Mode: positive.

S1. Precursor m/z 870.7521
853.7254	100	C55H97O6+ (loss of NH3)
870.7500	59	C55H100NO6+ (precursor)
597.4844	15
575.5032	10	C37H67O4+
573.4862	6	C37H65O4+
835.7143	4	C55H95O5+ (loss of H2O + NH3)
Annotation: Ion C55H100NO6+, likely [M+NH4]+ of C55H96O6; structure open. Class: Glycerolipids. Estimated probability 0.97. Retention time: 540 s.

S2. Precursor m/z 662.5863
369.3517	100	C27H45+
662.5791	57
645.5652	57
627.6143	32
367.3328	11
277.2152	5	C18H29O2+
Annotation: Level 3: CE 18:4 | C45H72O2 | [M+NH4]+. Retention time: 541 s.

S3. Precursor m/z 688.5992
369.3511	100	C27H45+
671.5747	33	C47H75O2+ (loss of NH3)
303.2302	4	C20H31O2+
Annotation: Level 3: CE 20:5 | C47H74O2 | [M+NH4]+. Retention time: 547 s.

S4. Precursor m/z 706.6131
369.3501	100	C27H45+
671.5731	23	C47H75O2+ (loss of H2O + NH3)
706.6098	12	C47H80NO3+ (precursor)
367.3358	8	C27H43+
303.2315	8	C20H31O2+
Annotation: The ion is C47H80NO3+. Class: Steroids and steroid derivatives. Estimated probability 1.00. Retention time: 550 s.

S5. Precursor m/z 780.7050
577.5165	100	C37H69O4+
745.6252	23
549.4870	22	C35H65O4+
551.4985	18
88.1134	18
116.1441	15
523.4722	14	C33H63O4+
102.1278	14
495.4453	7
640.6198	6
475.3250	6
763.6514	6
763.6323	5
369.3470	4
640.6483	4
Annotation: Tentative composition C48H94NO6+. Retention time: 550 s.

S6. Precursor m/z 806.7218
575.5003	100	C37H67O4+
577.5160	32	C37H69O4+
495.4392	27	C31H59O4+
88.1137	24
549.4835	19
603.5306	17
789.6566	13
702.5998	10
521.4525	10
547.4691	9	C35H63O4+
184.0728	5
533.4200	5
Annotation: The ion is C50H96NO6+. Class: Glycerolipids. Estimated probability 0.98. Retention time: 553 s.

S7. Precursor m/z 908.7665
908.7529	100
597.4852	17	C39H65O4+
599.5002	14	C39H67O4+
891.7083	8
601.5131	3
88.1125	2	C5H14N+
623.5036	1	C41H67O4+
621.4832	1
625.5135	1
626.5197	1
611.4689	1	C39H63O5+
613.4852	1	C39H65O5+
573.4893	1	C37H65O4+
587.4653	1	C37H63O5+
337.2717	1
873.7023	1
605.5367	1
Annotation: Level 3: TG 55:7 | C58H98O6 | [M+NH4]+. Retention time: 560 s.

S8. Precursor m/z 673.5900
369.3517	100	C27H45+
673.5922	77	C47H77O2+ (precursor)
367.3354	16	C27H43+
305.2485	8	C20H33O2+
Annotation: The ion is C47H77O2+. Another ion of the same compound would help confirm this. Estimated probability 0.95. Retention time: 561 s.

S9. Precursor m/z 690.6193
369.3498	100	C27H45+
673.5894	46	C47H77O2+ (loss of NH3)
655.6454	41
367.3332	12
672.6705	9
264.2670	5
360.3448	4
305.2433	4
Annotation: Lipid: CE 20:4 (C47H76O2, [M+NH4]+). Retention time: 562 s.

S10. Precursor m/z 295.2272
277.2170	100	C18H29O2+ (loss of H2O)
295.2263	54	C18H31O3+ (precursor)
179.1440	32	C12H19O+
135.1164	7	C10H15+
161.1345	5
204.1104	5
133.1021	4	C10H13+
Annotation: Ion C18H31O3+, likely [M+H]+ of C18H30O3; structure open. Estimated probability 0.90. Retention time: 564 s.

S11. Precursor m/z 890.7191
591.4991	100	C37H67O5+
617.5137	84	C39H69O5+
873.7427	49
577.5179	41	C37H69O4+
575.5029	36	C37H67O4+
855.7411	34
593.5117	33	C37H69O5+
603.5357	29	C39H71O4+
595.4709	25	C39H63O4+
597.4848	17	C39H65O4+
619.5294	10	C39H71O5+
599.5023	7	C39H67O4+
579.5307	6
616.5013	6
571.4786	4
261.2229	4
Annotation: Level 3: TG 54:9 | C57H92O6 | [M+NH4]+. Retention time: 566 s.

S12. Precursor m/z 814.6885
814.6880	100	C51H92NO6+ (precursor)
797.6605	12
493.4236	11	C31H57O4+
521.4542	9	C33H61O4+
519.4396	9	C33H59O4+
517.4231	8	C33H57O4+
597.4832	7
599.5037	5	C39H67O4+
543.4385	4	C35H59O4+
541.4260	4	C35H57O4+
573.4871	4	C37H65O4+
515.4102	3	C33H55O4+
569.4535	3	C37H61O4+
571.4733	3	C37H63O4+
601.5197	2	C39H69O4+
625.5179	2	C41H69O4+
575.5047	2	C37H67O4+
467.4081	2	C29H55O4+
Annotation: [M+NH4]+ of TG 48:5, C51H88O6 (rule-based lipid annotation). Retention time: 568 s.

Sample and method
Study design: Glioblastoma stem-like cells (GSC 8-11) were transduced with lentiviral shRNA against ACADM (two hairpins) or a scrambled control to see how lipid levels change when ACADM is knocked down. Each sample was split into four replicates for lipidomics.
Run type: pooled QC
Dataset: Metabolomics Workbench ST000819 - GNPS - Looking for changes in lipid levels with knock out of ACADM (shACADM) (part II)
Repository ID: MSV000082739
